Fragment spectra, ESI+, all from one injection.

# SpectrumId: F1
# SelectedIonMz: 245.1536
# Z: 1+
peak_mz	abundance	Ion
135.1169	100	C10H15+
245.1542	85	C16H21O2+ (precursor)
231.1592	78
153.1274	69	C10H17O+
163.1119	23	C11H15O+
97.0653	21	C6H9O+
107.0859	21	C8H11+
93.0704	20	C7H9+
199.1483	16	C15H19+
121.1015	16	C9H13+
Ion formula C16H21O2+; adduct and structure open. It comes off at 608 s.

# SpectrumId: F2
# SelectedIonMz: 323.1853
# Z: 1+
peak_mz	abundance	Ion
291.1595	100	C17H23O4+
263.1643	91	C16H23O3+
207.1012	13
81.0706	11	C6H9+
119.0858	9	C9H11+
109.1015	9	C8H13+
157.1014	8	C12H13+
107.0859	8	C8H11+
95.0862	8	C7H11+
133.1015	8
Ion C18H27O5+, likely [M+H]+ of C18H26O5; structure open. It comes off at 609 s.

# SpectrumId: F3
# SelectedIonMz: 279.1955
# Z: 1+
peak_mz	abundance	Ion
205.1224	100	C13H17O2+
149.0235	42
279.1974	32	C17H27O3+ (precursor)
247.1332	28
163.1118	17	C11H15O+
247.1697	16	C16H23O2+
219.1741	13	C15H23O+
219.1384	12	C14H19O2+
95.0862	10	C7H11+
81.0705	10	C6H9+
Ion formula C17H27O3+; adduct and structure open. It comes off at 610 s.

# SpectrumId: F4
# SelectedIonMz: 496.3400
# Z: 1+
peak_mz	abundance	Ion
184.0735	100	C5H15NO4P+
104.1074	41	C5H14NO+
86.0971	14	C5H12N+
496.3402	9	C24H51NO7P+ (precursor)
125.0001	7	C2H6O4P+
478.3296	4	C24H49NO6P+
[M+H]+ of LPC 16:0, C24H50NO7P (rule-based lipid annotation). Branching and the place of the chain on the backbone are not determined. It comes off at 610 s.

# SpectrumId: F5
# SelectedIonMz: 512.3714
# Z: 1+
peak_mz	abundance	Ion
104.1075	100	C5H14NO+
512.3719	23	C25H55NO7P+ (precursor)
184.0734	16	C5H15NO4P+
86.0970	10	C5H12N+
125.0001	6	C2H6O4P+
109.1015	4
133.1012	3
95.0861	3
169.0860	2
145.1019	2
Ion formula C25H55NO7P+; adduct and structure open. It comes off at 612 s.

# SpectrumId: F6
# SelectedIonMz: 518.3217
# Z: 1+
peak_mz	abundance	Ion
104.1074	100	C5H14NO+
459.2483	61	C21H41NaO7P+
146.9818	17	C2H5NaO4P+
518.3220	16	C24H50NNaO7P+ (precursor)
86.0970	15	C5H12N+
313.2736	11	C19H37O3+
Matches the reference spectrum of LPC 16:0: C24H50NO7P, ion [M+Na]+. It comes off at 613 s.

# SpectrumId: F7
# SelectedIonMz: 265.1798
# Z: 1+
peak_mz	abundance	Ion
265.1802	100	C16H25O3+ (precursor)
209.1171	17	C12H17O3+
149.0235	13
163.0391	9
191.1069	7	C12H15O2+
153.0548	5	C8H9O3+
121.1014	4	C9H13+
163.1118	4	C11H15O+
149.0964	4	C10H13O+
177.0909	4	C11H13O2+
Ion formula C16H25O3+; adduct and structure open. It comes off at 616 s.

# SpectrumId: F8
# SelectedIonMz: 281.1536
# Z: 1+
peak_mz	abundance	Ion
175.0755	100	C11H11O2+
263.1431	86	C19H19O+
281.1537	56	C19H21O2+ (precursor)
235.1121	7	C17H15O+
119.0859	6	C9H11+
95.0861	6	C7H11+
221.1329	5	C17H17+
248.1201	5
81.0706	5	C6H9+
109.1017	5	C8H13+
Ion formula C19H21O2+; adduct and structure open. It comes off at 617 s.

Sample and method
Mass spectrometer: Q Exactive
Study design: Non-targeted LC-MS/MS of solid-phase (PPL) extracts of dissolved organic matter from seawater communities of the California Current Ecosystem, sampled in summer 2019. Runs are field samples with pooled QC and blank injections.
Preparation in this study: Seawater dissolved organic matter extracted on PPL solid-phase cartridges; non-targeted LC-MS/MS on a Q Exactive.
Sample: run type: pooled QC
Title: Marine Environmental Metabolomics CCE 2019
